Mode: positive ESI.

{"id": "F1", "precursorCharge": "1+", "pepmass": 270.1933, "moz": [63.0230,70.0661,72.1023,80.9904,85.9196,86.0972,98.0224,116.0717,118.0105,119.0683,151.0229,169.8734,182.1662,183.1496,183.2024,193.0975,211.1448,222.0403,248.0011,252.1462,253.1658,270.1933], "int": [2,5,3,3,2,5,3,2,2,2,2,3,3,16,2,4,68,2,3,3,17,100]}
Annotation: Likely formula C12H23N5O2 ([M+H]+, ion C12H24N5O2+). Likely class: Carboxylic acids and derivatives. Eluted at 0.9 min.
Ranked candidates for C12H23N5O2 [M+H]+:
- cyclo(L-Leu-Arg), CC(C)CC1NC(=O)C(CCCNC(=N)N)NC1=O (39%)
- CCC(C)C1NC(=O)C(CCCNC(=N)N)NC1=O (in silico) (4%)
- other (57%)
Fragment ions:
- 270.1933 precursor
- 211.1448 C11H19N2O2+ (CH5N3 lost)
- 183.1496 C10H19N2O+ (C2H5N3O lost)
- 182.1662 C10H20N3+ (C2H4N2O2 lost)
- 86.0972 C5H12N+
- 70.0661 C4H8N+

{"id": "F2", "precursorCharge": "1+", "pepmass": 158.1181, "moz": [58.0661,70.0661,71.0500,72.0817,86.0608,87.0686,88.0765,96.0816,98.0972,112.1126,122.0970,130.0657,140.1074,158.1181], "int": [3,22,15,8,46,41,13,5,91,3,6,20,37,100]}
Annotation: Likely formula C8H15NO2 ([M+H]+, ion C8H16NO2+). Eluted at 3.7 min.
Fragment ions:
- 158.1181 precursor
- 140.1074 C8H14NO+ (H2O lost)
- 122.0970 C8H12N+ (2 H2O lost)
- 98.0972 C6H12N+ (C2H4O2 lost)
- 96.0816 C6H10N+ (C2H6O2 lost)
- 88.0765 C4H10NO+ (C4H6O lost)
- 86.0608 C4H8NO+ (C4H8O lost)
- 72.0817 C4H10N+ (C4H6O2 lost)
- 71.0500 C4H7O+ (C4H9NO lost)
- 70.0661 C4H8N+ (C4H8O2 lost)

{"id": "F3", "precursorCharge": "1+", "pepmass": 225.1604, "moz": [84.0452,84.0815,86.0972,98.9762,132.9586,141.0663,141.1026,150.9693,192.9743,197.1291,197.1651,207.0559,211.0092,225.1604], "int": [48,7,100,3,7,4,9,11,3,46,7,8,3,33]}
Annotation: The ion is C12H21N2O2+. Eluted at 3.1 min.
Fragment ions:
- 225.1604 precursor
- 197.1651 C11H21N2O+ (CO lost)
- 197.1291 C10H17N2O2+ (C2H4 lost)
- 141.1026 C7H13N2O+ (C5H8O lost)
- 86.0972 C5H12N+
- 84.0815 C5H10N+
- 84.0452 C4H6NO+

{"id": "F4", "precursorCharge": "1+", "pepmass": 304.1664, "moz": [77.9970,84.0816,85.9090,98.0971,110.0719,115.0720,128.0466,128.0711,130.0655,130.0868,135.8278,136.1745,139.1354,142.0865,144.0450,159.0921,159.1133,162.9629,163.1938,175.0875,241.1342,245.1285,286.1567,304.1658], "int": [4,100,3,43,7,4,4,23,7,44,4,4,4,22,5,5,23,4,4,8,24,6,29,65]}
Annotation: Likely formula C16H21N3O3 ([M+H]+, ion C16H22N3O3+). Likely class: Carboxylic acids and derivatives. Eluted at 3.1 min.
Ranked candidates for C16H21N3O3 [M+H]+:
- NC(CCCCNCC(=O)c1c[nH]c2ccccc12)C(=O)O (in silico) (16%)
- other (84%)
Fragment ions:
- 304.1658 precursor
- 286.1567 C16H20N3O2+ (H2O lost)
- 245.1285 C14H17N2O2+ (C2H5NO lost)
- 241.1342 C15H17N2O+ (CH5NO2 lost)
- 175.0875 C10H11N2O+
- 159.1133 C7H15N2O2+
- 159.0921 C10H11N2+
- 144.0450 C9H6NO+
- 142.0865 C7H12NO2+
- 130.0868 C6H12NO2+
- 130.0655 C9H8N+
- 128.0711 C6H10NO2+
- 110.0719 C5H8N3+
- 98.0971 C6H12N+
- 84.0816 C5H10N+

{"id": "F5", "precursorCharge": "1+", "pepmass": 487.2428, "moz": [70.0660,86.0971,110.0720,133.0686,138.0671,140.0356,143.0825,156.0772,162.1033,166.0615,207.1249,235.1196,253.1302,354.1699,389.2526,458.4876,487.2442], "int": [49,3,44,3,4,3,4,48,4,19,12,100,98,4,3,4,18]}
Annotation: Likely formula C22H30N8O5 ([M+H]+, ion C22H31N8O5+). Likely class: Polypeptides. Eluted at 1.0 min.
Ranked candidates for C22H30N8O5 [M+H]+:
- O=C(O)C(Cc1cnc[nH]1)NC(=O)C1CCCN1C(=O)C(Cc1cnc[nH]1)NC(=O)C1CCCN1 (in silico) (19%)
- other (81%)
Fragment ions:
- 487.2442 precursor
- 253.1302 C11H17N4O3+
- 235.1196 C11H15N4O2+
- 207.1249 C10H15N4O+
- 166.0615 C7H8N3O2+
- 162.1033 C9H12N3+
- 156.0772 C6H10N3O2+
- 138.0671 C6H8N3O+
- 110.0720 C5H8N3+
- 70.0660 C4H8N+

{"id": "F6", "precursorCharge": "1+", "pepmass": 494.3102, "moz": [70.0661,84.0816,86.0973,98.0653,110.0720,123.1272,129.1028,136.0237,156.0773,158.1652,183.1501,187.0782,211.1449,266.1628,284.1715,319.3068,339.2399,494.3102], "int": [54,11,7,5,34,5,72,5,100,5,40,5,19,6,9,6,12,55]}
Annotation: Likely formula C23H39N7O5 ([M+H]+, ion C23H40N7O5+). Eluted at 1.0 min.
Fragment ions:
- 494.3102 precursor
- 339.2399 C17H31N4O3+
- 266.1628 C12H20N5O2+
- 211.1449 C11H19N2O2+
- 183.1501 C10H19N2O+
- 158.1652 C8H20N3+
- 156.0773 C6H10N3O2+
- 136.0237 C3H6NO5+
- 129.1028 C6H13N2O+
- 110.0720 C5H8N3+
- 86.0973 C5H12N+
- 84.0816 C5H10N+
- 70.0661 C4H8N+

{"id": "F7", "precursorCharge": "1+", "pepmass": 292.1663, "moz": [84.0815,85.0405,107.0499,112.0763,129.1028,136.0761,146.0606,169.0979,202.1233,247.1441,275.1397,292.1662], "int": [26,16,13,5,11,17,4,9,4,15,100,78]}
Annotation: The ion is C15H22N3O3+. Likely class: Carboxylic acids and derivatives. Eluted at 1.4 min.
Fragment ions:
- 292.1662 precursor
- 275.1397 C15H19N2O3+ (NH3 lost)
- 247.1441 C14H19N2O2+ (CH3NO lost)
- 169.0979 C8H13N2O2+
- 136.0761 C8H10NO+
- 129.1028 C6H13N2O+
- 112.0763 C6H10NO+
- 107.0499 C7H7O+
- 85.0405 C3H5N2O+
- 84.0815 C5H10N+

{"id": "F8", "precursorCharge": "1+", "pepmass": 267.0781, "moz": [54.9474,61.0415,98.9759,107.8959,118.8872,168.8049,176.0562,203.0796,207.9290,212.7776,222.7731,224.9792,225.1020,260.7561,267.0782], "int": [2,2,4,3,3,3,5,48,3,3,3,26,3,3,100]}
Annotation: Likely formula C10H16N2O3S ([M+Na]+, ion C10H16N2NaO3S+). Likely class: Carboxylic acids and derivatives. Another ion of the same compound would help confirm this. Eluted at 3.0 min.
Fragment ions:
- 267.0782 precursor
- 203.0796 C9H12N2NaO2+ (CH4OS lost)
- 176.0562 C7H9N2NaO2+•

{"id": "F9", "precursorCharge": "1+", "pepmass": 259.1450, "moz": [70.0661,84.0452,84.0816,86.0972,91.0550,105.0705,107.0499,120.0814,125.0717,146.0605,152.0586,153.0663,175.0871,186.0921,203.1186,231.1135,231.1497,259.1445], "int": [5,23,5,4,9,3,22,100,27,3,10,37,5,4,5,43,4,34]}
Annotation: The ion is C15H19N2O2+. Eluted at 3.3 min.
Fragment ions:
- 259.1445 precursor
- 231.1497 C14H19N2O+ (CO lost)
- 231.1135 C13H15N2O2+ (C2H4 lost)
- 203.1186 C12H15N2O+ (C3H4O lost)
- 186.0921 C12H12NO+ (C3H7NO lost)
- 175.0871 C10H11N2O+ (C5H8O lost)
- 153.0663 C7H9N2O2+
- 152.0586 C7H8N2O2+•
- 125.0717 C6H9N2O+
- 120.0814 C8H10N+
- 107.0499 C7H7O+
- 91.0550 C7H7+
- 84.0816 C5H10N+
- 84.0452 C4H6NO+
- 70.0661 C4H8N+

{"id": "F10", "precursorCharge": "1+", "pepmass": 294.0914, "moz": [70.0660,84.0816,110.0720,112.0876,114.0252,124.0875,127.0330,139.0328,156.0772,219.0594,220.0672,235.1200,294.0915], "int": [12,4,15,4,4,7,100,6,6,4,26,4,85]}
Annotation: Tentative composition C13H16N3O3S+. Eluted at 1.1 min.
Fragment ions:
- 294.0915 precursor
- 220.0672 C11H12N2OS+•
- 219.0594 C11H11N2OS+ (C2H5NO2 lost)
- 156.0772 C6H10N3O2+
- 139.0328 C6H7N2S+
- 127.0330 C5H7N2S+
- 124.0875 C6H10N3+
- 112.0876 C5H10N3+
- 110.0720 C5H8N3+
- 84.0816 C5H10N+
- 70.0660 C4H8N+

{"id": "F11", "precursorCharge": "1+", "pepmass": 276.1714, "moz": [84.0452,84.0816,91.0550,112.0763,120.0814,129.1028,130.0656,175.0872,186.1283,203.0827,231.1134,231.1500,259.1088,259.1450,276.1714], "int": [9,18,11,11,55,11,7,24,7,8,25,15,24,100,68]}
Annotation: Tentative composition C15H22N3O2+. Eluted at 3.2 min.
Ranked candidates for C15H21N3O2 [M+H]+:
- 3-(4-aminobutyl)-6-benzylpiperazine-2,5-dione, NCCCCC1NC(=O)C(Cc2ccccc2)NC1=O (38%)
- other (62%)
Fragment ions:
- 276.1714 precursor
- 259.1450 C15H19N2O2+ (NH3 lost)
- 231.1500 C14H19N2O+ (CH3NO lost)
- 231.1134 C13H15N2O2+ (C2H7N lost)
- 203.0827 C11H11N2O2+ (C4H11N lost)
- 186.1283 C13H16N+ (C2H6N2O2 lost)
- 175.0872 C10H11N2O+
- 130.0656 C9H8N+
- 129.1028 C6H13N2O+
- 120.0814 C8H10N+
- 112.0763 C6H10NO+
- 91.0550 C7H7+
- 84.0816 C5H10N+
- 84.0452 C4H6NO+

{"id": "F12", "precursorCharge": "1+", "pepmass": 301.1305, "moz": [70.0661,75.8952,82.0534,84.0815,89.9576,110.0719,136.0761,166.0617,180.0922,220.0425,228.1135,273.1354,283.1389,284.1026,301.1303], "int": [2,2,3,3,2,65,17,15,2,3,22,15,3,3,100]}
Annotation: The ion is C15H17N4O3+. Eluted at 1.4 min.
Ranked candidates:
- YH dipeptide, NC(Cc1ccc(O)cc1)C(=O)NC(Cc1cnc[nH]1)C(=O)O as [M+H-H2O]+ (24%)
- histidyltyrosine, NC(Cc1cnc[nH]1)C(=O)NC(Cc1ccc(O)cc1)C(=O)O as [M+H-H2O]+ (5%)
- O=C1NC(Cc2cnc[nH]2)C(=O)NC1Cc1ccc(O)cc1 as [M+H]+ (in silico) (3%)
- other (68%)
Fragment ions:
- 301.1303 precursor
- 273.1354 C14H17N4O2+ (CO lost)
- 228.1135 C13H14N3O+ (C2H3NO2 lost)
- 166.0617 C7H8N3O2+
- 136.0761 C8H10NO+
- 110.0719 C5H8N3+
- 84.0815 C5H10N+

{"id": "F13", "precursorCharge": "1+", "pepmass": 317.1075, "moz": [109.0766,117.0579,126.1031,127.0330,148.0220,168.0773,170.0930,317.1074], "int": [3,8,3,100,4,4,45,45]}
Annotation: Best formula C15H16N4O2S as [M+H]+; not identified further. Eluted at 3.4 min.
Fragment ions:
- 317.1074 precursor
- 170.0930 C7H12N3O2+
- 148.0220 C8H6NS+
- 127.0330 C5H7N2S+

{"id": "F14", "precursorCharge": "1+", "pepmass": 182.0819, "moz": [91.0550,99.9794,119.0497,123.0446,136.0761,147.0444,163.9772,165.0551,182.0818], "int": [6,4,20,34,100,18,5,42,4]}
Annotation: Putatively Tyrosine (C9H11NO3, [M+H]+): NC(Cc1ccc(O)cc1)C(=O)O. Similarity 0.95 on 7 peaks. Eluted at 1.2 min.
Fragment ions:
- 182.0818 precursor
- 165.0551 C9H9O3+ (NH3 lost)
- 147.0444 C9H7O2+ (H2O + NH3 lost)
- 136.0761 C8H10NO+ (CH2O2 lost)
- 123.0446 C7H7O2+ (C2H5NO lost)
- 119.0497 C8H7O+ (CH5NO2 lost)
- 91.0550 C7H7+ (C2H5NO3 lost)

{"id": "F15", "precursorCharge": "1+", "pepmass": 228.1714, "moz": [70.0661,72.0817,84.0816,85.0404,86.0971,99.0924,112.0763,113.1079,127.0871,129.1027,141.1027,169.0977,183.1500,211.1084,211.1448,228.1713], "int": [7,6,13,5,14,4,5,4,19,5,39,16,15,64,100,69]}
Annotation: The ion is C11H22N3O2+. Eluted at 1.6 min.
Fragment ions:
- 228.1713 precursor
- 211.1448 C11H19N2O2+ (NH3 lost)
- 183.1500 C10H19N2O+ (CH3NO lost)
- 169.0977 C8H13N2O2+ (C3H9N lost)
- 141.1027 C7H13N2O+ (C4H9NO lost)
- 129.1027 C6H13N2O+ (C5H9NO lost)
- 127.0871 C6H11N2O+
- 112.0763 C6H10NO+
- 86.0971 C5H12N+
- 85.0404 C3H5N2O+
- 84.0816 C5H10N+
- 72.0817 C4H10N+
- 70.0661 C4H8N+

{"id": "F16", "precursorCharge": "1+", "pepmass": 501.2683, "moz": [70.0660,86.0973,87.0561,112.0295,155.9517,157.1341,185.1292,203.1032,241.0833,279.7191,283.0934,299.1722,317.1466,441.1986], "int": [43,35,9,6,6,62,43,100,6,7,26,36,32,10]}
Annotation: Likely formula C21H36N6O8 ([M+H]+, ion C21H37N6O8+). Eluted at 3.6 min.
Ranked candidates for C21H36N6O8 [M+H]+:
- CC(C)CC(NC(=O)C(C)N)C(=O)NC(CC(N)=O)C(=O)N1CCCC1C(=O)NC(CO)C(=O)O (in silico) (16%)
- CC(C)CC(NC(=O)C(C)N)C(=O)NC(CC(N)=O)C(=O)NC(CO)C(=O)N1CCCC1C(=O)O (3%)
- other (81%)
Fragment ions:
- 441.1986 C19H29N4O8+ (C2H8N2 lost)
- 317.1466 C12H21N4O6+
- 299.1722 C13H23N4O4+
- 283.0934 C12H15N2O6+
- 203.1032 C8H15N2O4+
- 185.1292 C9H17N2O2+
- 157.1341 C8H17N2O+
- 87.0561 C3H7N2O+
- 86.0973 C5H12N+
- 70.0660 C4H8N+

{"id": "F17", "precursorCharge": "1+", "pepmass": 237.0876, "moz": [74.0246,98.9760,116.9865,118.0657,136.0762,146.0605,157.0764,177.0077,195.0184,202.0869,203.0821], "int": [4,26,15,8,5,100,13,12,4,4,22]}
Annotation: Likely formula C11H12N2O4 ([M+H]+, ion C11H13N2O4+). Eluted at 2.2 min.
Ranked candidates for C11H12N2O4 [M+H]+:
- O=C(O)C1CC2(OO)c3ccccc3NC2N1 (21%)
- NC(CC12OOC1Nc1ccccc12)C(=O)O (11%)
- Formylkynurenine, NC(CC(=O)c1ccccc1NC=O)C(=O)O (8%)
- O=C(O)C1CC2c3ccccc3N(O)C2(O)N1 (7%)
- 2-amino-3-[(3S)-3-hydroperoxyindol-3-yl]propanoic acid, NC(CC1(OO)C=Nc2ccccc21)C(=O)O (6%)
- other (47%)
Fragment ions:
- 157.0764 C10H9N2+ (CH4O4 lost)
- 146.0605 C9H8NO+ (C2H5NO3 lost)
- 136.0762 C8H10NO+
- 118.0657 C8H8N+

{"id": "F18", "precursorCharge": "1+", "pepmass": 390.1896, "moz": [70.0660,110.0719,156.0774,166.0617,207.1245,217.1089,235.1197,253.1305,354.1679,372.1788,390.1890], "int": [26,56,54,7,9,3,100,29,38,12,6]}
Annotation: Likely formula C17H23N7O4 ([M+H]+, ion C17H24N7O4+). Likely class: Carboxylic acids and derivatives. Eluted at 1.0 min.
Ranked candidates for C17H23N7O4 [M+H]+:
- NC(Cc1cnc[nH]1)C(=O)N1CCCC1C(=O)NC(Cc1cnc[nH]1)C(=O)O (13%)
- O=C(O)C(Cc1cnc[nH]1)NC(=O)C(Cc1cnc[nH]1)NC(=O)C1CCCN1 (10%)
- other (77%)
Fragment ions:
- 390.1890 precursor
- 372.1788 C17H22N7O3+ (H2O lost)
- 354.1679 C17H20N7O2+ (2 H2O lost)
- 253.1305 C11H17N4O3+
- 235.1197 C11H15N4O2+
- 207.1245 C10H15N4O+
- 166.0617 C7H8N3O2+
- 156.0774 C6H10N3O2+
- 110.0719 C5H8N3+
- 70.0660 C4H8N+

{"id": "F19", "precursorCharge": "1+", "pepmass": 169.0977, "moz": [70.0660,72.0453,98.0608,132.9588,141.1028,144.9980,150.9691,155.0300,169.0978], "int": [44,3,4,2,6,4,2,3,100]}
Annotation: The ion is C8H13N2O2+. Possibly formed in the source. Eluted at 1.9 min.
Fragment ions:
- 169.0978 precursor
- 141.1028 C7H13N2O+ (CO lost)
- 98.0608 C5H8NO+ (C3H5NO lost)
- 72.0453 C3H6NO+ (C5H7NO lost)
- 70.0660 C4H8N+ (C4H5NO2 lost)

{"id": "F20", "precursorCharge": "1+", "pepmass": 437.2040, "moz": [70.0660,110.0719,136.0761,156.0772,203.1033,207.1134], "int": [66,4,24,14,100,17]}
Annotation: Likely formula C20H28N4O7 ([M+H]+, ion C20H29N4O7+). Likely class: Polypeptides. Eluted at 3.6 min.
Ranked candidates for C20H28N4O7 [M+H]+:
- CC(NC(=O)C(N)Cc1ccc(O)cc1)C(=O)N1CCCC1C(=O)NC(CO)C(=O)O (in silico) (10%)
- CC(N)C(=O)NC(Cc1ccc(O)cc1)C(=O)N1CCCC1C(=O)NC(CO)C(=O)O (in silico) (6%)
- other (84%)
Fragment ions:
- 207.1134 C11H15N2O2+
- 203.1033 C8H15N2O4+
- 156.0772 C6H10N3O2+
- 136.0761 C8H10NO+
- 70.0660 C4H8N+

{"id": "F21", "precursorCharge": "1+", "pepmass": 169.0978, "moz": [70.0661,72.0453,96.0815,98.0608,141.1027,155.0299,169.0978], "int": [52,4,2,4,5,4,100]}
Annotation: The ion is C8H13N2O2+. Possibly formed in the source. Eluted at 0.9 min.
Fragment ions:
- 169.0978 precursor
- 141.1027 C7H13N2O+ (CO lost)
- 98.0608 C5H8NO+ (C3H5NO lost)
- 72.0453 C3H6NO+ (C5H7NO lost)
- 70.0661 C4H8N+ (C4H5NO2 lost)

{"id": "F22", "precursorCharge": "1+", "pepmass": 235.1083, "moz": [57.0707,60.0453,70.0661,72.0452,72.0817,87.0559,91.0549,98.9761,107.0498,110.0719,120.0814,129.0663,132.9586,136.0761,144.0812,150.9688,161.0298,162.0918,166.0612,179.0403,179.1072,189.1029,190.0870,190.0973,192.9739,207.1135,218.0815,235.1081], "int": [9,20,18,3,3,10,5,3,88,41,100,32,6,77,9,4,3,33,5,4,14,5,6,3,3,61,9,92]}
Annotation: Likely formula C12H14N2O3 ([M+H]+, ion C12H15N2O3+). Eluted at 3.5 min.
Ranked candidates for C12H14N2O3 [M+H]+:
- cyclo(L-Tyr-Ala), CC1NC(=O)C(Cc2ccc(O)cc2)NC1=O (42%)
- CYCLO(-PHE-SER), O=C1NC(Cc2ccccc2)C(=O)NC1CO (3%)
- other (55%)
Fragment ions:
- 235.1081 precursor
- 218.0815 C12H12NO3+ (NH3 lost)
- 207.1135 C11H15N2O2+ (CO lost)
- 190.0870 C11H12NO2+ (CH3NO lost)
- 189.1029 C11H13N2O+ (CH2O2 lost)
- 179.1072 C11H15O2+ (CN2O lost)
- 162.0918 C10H12NO+ (C2H3NO2 lost)
- 144.0812 C10H10N+ (C2H5NO3 lost)
- 136.0761 C8H10NO+ (C4H5NO2 lost)
- 129.0663 C5H9N2O2+
- 120.0814 C8H10N+
- 107.0498 C7H7O+
- 91.0549 C7H7+
- 87.0559 C3H7N2O+
- 70.0661 C4H8N+
- 60.0453 C2H6NO+
- 57.0707 C4H9+

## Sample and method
Sample origin: Rahnella aquatilis
Mass spectrometer: Q Exactive
Preparation in this study: Strains cultured, extracted and analyzed by LC-MS/MS on a Q Exactive.
Strain: DSM 4594
Title: Tiny Earth JGI strains Batch 1
